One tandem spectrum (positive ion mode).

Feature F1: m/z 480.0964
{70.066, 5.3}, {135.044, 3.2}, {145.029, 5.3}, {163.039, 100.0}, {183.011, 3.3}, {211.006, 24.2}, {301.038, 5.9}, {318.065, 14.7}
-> C21H22NO10S+; most likely C21H21NO10S as [M+H]+. No structure assigned. Estimated probability 0.95. Retention 5.2 min.

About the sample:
Organism: Bacteroides thetaiotaomicron
Acquired on: Q Exactive
Preparation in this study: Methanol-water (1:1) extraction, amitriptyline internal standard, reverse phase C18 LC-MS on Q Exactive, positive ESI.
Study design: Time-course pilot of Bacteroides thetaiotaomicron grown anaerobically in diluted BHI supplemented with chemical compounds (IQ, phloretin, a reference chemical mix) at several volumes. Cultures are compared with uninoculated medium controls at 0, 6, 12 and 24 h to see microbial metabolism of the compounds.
Sample: medium: diluted BHI; strain: VPI-5482; method: C18 reverse phase, positive ESI, Q Exactive; treatment: reference chemical mix; setting: anaerobic; time: 6 h; extract: methanol-water (1:1); material: culture supernatant; dose: 10 uL
Dataset: Bacteroides thetaiotaomicron
